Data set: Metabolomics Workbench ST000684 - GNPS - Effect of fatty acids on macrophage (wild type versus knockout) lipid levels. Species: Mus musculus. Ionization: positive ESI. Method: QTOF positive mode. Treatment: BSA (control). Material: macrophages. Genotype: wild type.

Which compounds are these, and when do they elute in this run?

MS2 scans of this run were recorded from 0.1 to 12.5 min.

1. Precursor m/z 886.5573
385.2757 → 83; 387.2912 → 100
851.5240 → 10 C50H76O9P+ (H2O + NH3 lost); 869.5366 → 33 C50H78O10P+ (NH3 lost)
886.5641 → 42 C50H81NO10P+ precursor
Annotation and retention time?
Composition C50H81NO10P+; not identified further. Likely class: Glycerophospholipids. Estimated probability 0.99. RT 286 s.

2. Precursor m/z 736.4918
184.0726 → 24 C5H15NO4P+; 482.3587 → 10
551.4977 → 9; 595.4725 → 100 C39H63O4+ (C2H8NO4P lost)
718.5704 → 5; 736.4879 → 25 C41H71NO8P+ precursor
Identity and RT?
Composition C41H71NO8P+; not identified further. Likely class: Glycerophospholipids. Estimated probability 0.99. RT 334 s.

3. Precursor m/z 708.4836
184.0728 → 8; 313.2740 → 34 C19H37O3+
482.3545 → 5; 523.4717 → 100 C33H63O4+ (C3H8NO6P lost)
549.4883 → 7 C35H65O4+ (CH6NO6P lost)
Which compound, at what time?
PS 30:0, C36H70NO10P, [M+H]+; phosphatidylserine by its class-specific fragments. RT 308 s.

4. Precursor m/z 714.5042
146.9816 → 2 C2H5NaO4P+; 184.0721 → 1
509.4573 → 5; 531.4375 → 10
655.4307 → 17 C34H65NaO8P+ (C3H9N lost); 697.4545 → 1
714.5056 → 100 C37H74NNaO8P+ precursor
Identity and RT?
Ion C37H74NNaO8P+, likely [M+Na]+ of C37H74NO8P; structure open. Likely class: Glycerophospholipids. Estimated probability 0.97. RT 330 s.

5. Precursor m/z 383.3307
135.1192 → 2; 145.1003 → 2 C11H13+
149.1311 → 2 C11H17+; 159.1161 → 3 C12H15+
187.1482 → 2 C14H19+ (C13H24O lost); 205.1925 → 2
213.1634 → 2 C16H21+ (C11H22O lost); 227.1783 → 2 C17H23+ (C10H20O lost)
231.1741 → 2 C16H23O+ (C11H20 lost); 255.2056 → 1
271.2059 → 1 C19H27O+ (C8H16 lost); 301.1408 → 15
365.3200 → 22 C27H41+ (H2O lost); 383.3305 → 100 C27H43O+ precursor
Which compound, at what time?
Composition C27H43O+; not identified further. Estimated probability 0.99. RT 292 s.
Chance of each structure: CC(C)=CCCC(C)C1CCC2C3=CCC4CC(=O)CCC4(C)C3CCC21C as [M+H]+: 0.24; C=C(C)CCCC(C)C1CCC2C3C(O)CC4CC(=O)CCC4(C)C3CCC12C as [M+H-H2O]+: 0.05; none of these: 0.71

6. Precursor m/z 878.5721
184.0729 → 13 C5H15NO4P+; 601.5189 → 25 C39H69O4+
861.5538 → 4 C45H82O13P+ (NH3 lost); 878.5688 → 100 C45H85NO13P+ precursor
What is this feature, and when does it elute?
Composition C45H85NO13P+; not identified further. Likely class: Glycerophospholipids. Estimated probability 0.95. RT 332 s.

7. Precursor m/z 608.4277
313.1443 → 16; 467.4090 → 100 C29H55O4+ (C2H8NO4P lost)
608.4196 → 49
Which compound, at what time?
PE 26:0, C31H62NO8P, [M+H]+; phosphatidylethanolamine by its class-specific fragments. RT 280 s.

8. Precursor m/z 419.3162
57.0722 → 13; 71.0872 → 35
85.1020 → 25 C6H13+; 127.1478 → 26 C9H19+
149.0230 → 83 C8H5O3+; 167.0343 → 3 C8H7O4+
275.1639 → 36 C17H23O3+ (C9H20O lost); 293.1764 → 16 C17H25O4+ (C9H18 lost)
419.3160 → 100 C26H43O4+ precursor
What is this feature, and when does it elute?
Composition C26H43O4+; not identified further. Likely class: Benzene and substituted derivatives. Estimated probability 0.99. RT 279 s.

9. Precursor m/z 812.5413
184.0740 → 5 C5H15NO4P+; 311.2603 → 18 C22H33N+•
337.2747 → 44 C21H37O3+; 361.2765 → 36 C26H35N+•
387.2909 → 20 C25H39O3+; 623.5050 → 3
627.5363 → 7 C41H71O4+ (C3H8NO6P lost); 671.5609 → 2 C43H75O5+ (CH4NO5P lost)
759.5039 → 3; 777.5135 → 8
794.5653 → 10; 795.5223 → 36 C44H76O10P+ (NH3 lost)
812.5414 → 100 C44H79NO10P+ precursor
Annotation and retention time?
Composition C44H79NO10P+; not identified further. Likely class: Glycerophospholipids. Estimated probability 0.94. RT 286 s.

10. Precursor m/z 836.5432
337.2756 → 84; 361.2765 → 77 C26H35N+•
385.2758 → 60; 647.5043 → 5
651.5386 → 7; 778.5921 → 4
801.5110 → 19 C46H74O9P+ (H2O + NH3 lost); 819.5215 → 49 C46H76O10P+ (NH3 lost)
836.5457 → 100 C46H79NO10P+ precursor
Annotation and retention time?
Composition C46H79NO10P+; not identified further. Estimated probability 0.99. RT 286 s.

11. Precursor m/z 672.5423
236.2379 → 18 C16H30N+; 264.2680 → 31 C18H34N+
394.2990 → 4; 474.4666 → 16 C32H60NO+ (C6H14O7 lost)
492.4650 → 14 C36H60+•; 492.4843 → 33
510.4691 → 8 C35H60NO+ (C3H14O7 lost); 637.4721 → 6
654.5352 → 100; 655.4604 → 5
672.5394 → 98 C38H74NO8+ precursor
What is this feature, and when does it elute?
Level 3: HexCer 32:1;O2 | C38H73NO8 | [M+H]+. Only the total of carbons and double bonds is known. RT 328 s.

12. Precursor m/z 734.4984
184.0727 → 11; 549.4875 → 100 C35H65O4+ (C3H8NO6P lost)
Which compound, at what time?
Lipid: PS 32:1 (C38H72NO10P, [M+H]+). RT 318 s.
